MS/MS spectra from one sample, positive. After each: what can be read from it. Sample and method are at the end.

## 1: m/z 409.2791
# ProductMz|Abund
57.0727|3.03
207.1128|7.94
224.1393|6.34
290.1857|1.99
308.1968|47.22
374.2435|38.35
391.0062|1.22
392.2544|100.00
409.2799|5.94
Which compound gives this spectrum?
Tentative composition C21H37N4O4+. Confidence 0.89. It comes off at 46 s.

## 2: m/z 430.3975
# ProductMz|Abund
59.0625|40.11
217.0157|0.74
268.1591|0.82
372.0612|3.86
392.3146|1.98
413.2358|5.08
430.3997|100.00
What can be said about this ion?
Unknown. It comes off at 86 s.

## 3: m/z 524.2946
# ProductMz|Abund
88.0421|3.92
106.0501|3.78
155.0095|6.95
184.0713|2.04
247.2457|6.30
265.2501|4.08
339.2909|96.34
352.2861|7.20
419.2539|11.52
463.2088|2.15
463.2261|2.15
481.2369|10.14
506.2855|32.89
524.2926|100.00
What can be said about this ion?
Peaks explained: 506.2855 C24H45NO8P+, 419.2539 C21H40O6P+, 352.2861 C21H38NO3+, 339.2909 C21H39O3+. Tentative: LPS 18:1 (C24H46NO9P, [M+H]+). Class: lysophosphatidylserine. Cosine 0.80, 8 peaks. It comes off at 85 s.

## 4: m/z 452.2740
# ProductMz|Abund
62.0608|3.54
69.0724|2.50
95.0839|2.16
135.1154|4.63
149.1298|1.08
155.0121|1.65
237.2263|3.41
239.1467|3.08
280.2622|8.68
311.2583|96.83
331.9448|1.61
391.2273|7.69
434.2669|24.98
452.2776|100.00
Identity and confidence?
Fragments are those of a lysophosphatidylethanolamine. Mass fits LPE 16:1, C21H42NO7P, as [M+H]+. It comes off at 75 s.

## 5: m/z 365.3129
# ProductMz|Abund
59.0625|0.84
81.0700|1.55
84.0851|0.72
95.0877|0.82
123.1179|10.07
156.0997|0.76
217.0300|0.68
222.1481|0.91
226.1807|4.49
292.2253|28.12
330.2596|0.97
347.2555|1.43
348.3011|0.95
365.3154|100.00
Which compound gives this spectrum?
Fragments: 292.2253 C18H30NO2+, 226.1807 C13H24NO2+, 123.1179 C9H15+, 81.0700 C6H9+. C22H41N2O2+; most likely C22H40N2O2 as [M+H]+. No structure assigned. Confidence 0.97. It comes off at 49 s.
Structure candidates for C22H40N2O2 [M+H]+, most likely first: CCC(C)(CC)C1C(=O)N(C2CC(C)(C)NC(C)(C)C2)C(=O)C1C(C)C: 0.06; CCCCCCCCCC1CC(=O)N(C2CC(C)(C)NC(C)(C)C2)C1=O (in silico): 0.04; not listed: 0.90

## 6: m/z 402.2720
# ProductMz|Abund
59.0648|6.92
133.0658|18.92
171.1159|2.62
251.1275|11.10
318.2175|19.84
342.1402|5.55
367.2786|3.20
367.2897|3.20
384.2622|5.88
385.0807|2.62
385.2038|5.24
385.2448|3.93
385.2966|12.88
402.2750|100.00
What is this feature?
No confident match or formula. It comes off at 51 s.

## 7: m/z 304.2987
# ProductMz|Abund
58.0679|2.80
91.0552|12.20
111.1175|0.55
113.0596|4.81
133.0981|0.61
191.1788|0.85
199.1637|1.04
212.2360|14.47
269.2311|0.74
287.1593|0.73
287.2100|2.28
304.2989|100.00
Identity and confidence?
Benzododecinium, CCCCCCCCCCCC[N+](C)(C)Cc1ccccc1 or a close isomer (C21H38N, [M]+). Likely class: Benzene and substituted derivatives. Confidence 0.95. It comes off at 48 s.
Structure candidates for C21H38N [M]+, most likely first: Benzododecinium, CCCCCCCCCCCC[N+](C)(C)Cc1ccccc1: 0.95; not listed: 0.05

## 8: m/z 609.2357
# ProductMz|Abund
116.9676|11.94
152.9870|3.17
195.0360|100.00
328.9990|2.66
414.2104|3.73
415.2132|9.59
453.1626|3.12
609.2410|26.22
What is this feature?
Not annotated. It comes off at 38 s.

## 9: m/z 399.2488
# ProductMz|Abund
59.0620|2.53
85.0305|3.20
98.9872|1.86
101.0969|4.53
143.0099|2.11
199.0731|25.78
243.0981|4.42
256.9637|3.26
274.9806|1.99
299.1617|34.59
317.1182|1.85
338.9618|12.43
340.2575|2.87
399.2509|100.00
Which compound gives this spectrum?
Tri(butoxyethyl)phosphate, CCCCOCCOP(=O)(OCCOCCCC)OCCOCCCC or a close isomer (C18H39O7P, [M+H]+). Likely class: Organic phosphoric acids and derivatives. Confidence 0.93. It comes off at 72 s.
Structure candidates for C18H39O7P [M+H]+, most likely first: Tri(butoxyethyl)phosphate, CCCCOCCOP(=O)(OCCOCCCC)OCCOCCCC: 0.47; not listed: 0.53

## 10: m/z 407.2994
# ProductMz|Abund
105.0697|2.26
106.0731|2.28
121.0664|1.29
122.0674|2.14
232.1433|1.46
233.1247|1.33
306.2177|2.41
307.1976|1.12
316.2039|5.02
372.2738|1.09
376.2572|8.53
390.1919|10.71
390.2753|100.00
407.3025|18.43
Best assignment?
C22H39N4O3+; most likely C22H35N3O3 as [M+NH4]+. No structure assigned. Confidence 0.74. It comes off at 34 s.

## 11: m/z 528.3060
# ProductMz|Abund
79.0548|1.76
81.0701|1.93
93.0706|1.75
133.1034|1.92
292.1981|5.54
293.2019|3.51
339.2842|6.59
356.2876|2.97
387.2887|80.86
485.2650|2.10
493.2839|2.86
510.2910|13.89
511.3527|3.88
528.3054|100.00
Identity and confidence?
[M+H]+ of LPE 22:5, C27H46NO7P (rule-based lipid annotation). The chain is known only by its carbons and double bonds. It comes off at 88 s.

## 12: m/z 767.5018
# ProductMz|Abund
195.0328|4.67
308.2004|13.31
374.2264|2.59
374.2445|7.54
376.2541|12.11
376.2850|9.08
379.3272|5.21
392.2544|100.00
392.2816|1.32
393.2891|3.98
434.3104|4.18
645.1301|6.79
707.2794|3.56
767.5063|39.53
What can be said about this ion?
Not annotated. It comes off at 49 s.

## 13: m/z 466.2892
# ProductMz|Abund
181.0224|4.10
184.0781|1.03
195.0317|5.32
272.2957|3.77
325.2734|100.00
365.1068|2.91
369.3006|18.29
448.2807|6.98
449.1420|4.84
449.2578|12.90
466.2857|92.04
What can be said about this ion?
Fragments: 369.3006 C22H41O4+, 325.2734 C20H37O3+. Fragments are those of a lysophosphatidylethanolamine. Mass fits LPE 17:1, C22H44NO7P, as [M+H]+. The chain is known only by its carbons and double bonds. It comes off at 87 s.

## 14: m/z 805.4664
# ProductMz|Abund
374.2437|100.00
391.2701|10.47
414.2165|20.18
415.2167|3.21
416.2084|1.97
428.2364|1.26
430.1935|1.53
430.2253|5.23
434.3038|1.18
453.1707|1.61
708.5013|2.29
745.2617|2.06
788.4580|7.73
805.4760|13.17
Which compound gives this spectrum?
Unknown. It comes off at 41 s.

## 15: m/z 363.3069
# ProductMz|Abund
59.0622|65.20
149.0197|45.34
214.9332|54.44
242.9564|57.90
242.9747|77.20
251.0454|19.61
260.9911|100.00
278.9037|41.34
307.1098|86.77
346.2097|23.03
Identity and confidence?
No annotation. It comes off at 89 s.

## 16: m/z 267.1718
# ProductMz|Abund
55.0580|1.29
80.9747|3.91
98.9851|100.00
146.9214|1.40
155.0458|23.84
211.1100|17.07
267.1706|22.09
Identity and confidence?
C12H27O4P, seen as [M+H]+; assigned to Tributyl phosphate, CCCCOP(=O)(OCCCC)OCCCC. Likely class: Organic phosphoric acids and derivatives. Confidence 0.92. It comes off at 68 s.
Structure candidates for C12H27O4P [M+H]+, most likely first: Tributyl phosphate, CCCCOP(=O)(OCCCC)OCCCC: 0.92; not listed: 0.08

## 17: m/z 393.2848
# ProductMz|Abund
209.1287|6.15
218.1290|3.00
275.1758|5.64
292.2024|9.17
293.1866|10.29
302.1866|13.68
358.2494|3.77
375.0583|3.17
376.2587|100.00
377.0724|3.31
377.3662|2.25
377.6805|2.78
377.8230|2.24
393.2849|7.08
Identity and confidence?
Assigned ions: 376.2587 C21H34N3O3+, 293.1866 C16H25N2O3+, 292.2024 C16H26N3O2+. Ion formula C21H37N4O3+; adduct and structure open. Confidence 0.97. It comes off at 33 s.

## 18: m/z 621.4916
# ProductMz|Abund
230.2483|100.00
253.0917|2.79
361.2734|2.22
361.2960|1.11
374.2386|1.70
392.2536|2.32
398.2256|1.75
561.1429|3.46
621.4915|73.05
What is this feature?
Unassigned. It comes off at 52 s.

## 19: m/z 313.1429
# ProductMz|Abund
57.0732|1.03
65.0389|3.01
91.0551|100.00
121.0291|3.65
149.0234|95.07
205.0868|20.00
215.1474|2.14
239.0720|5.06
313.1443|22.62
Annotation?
Fragments: 205.0868 C12H13O3+, 149.0234 C8H5O3+, 91.0551 C7H7+. Benzyl butyl phthalate, CCCCOC(=O)c1ccccc1C(=O)OCc1ccccc1 or a close isomer (C19H20O4, [M+H]+). Likely class: Benzene and substituted derivatives. Confidence 0.96. It comes off at 64 s.
Structure candidates for C19H20O4 [M+H]+, most likely first: Benzyl butyl phthalate, CCCCOC(=O)c1ccccc1C(=O)OCc1ccccc1: 0.45; not listed: 0.55

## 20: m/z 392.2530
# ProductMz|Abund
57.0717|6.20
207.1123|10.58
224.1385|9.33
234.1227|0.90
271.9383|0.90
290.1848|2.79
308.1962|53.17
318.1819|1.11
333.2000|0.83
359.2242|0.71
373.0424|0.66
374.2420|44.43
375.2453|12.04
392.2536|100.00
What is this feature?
Tentative composition C21H34N3O4+. Confidence 0.75. It comes off at 46 s.

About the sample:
Sample origin: Mus musculus
Material: Sciatic Nerve
Genotype: db/m control
Health: control
Method: positive ion mode
Project: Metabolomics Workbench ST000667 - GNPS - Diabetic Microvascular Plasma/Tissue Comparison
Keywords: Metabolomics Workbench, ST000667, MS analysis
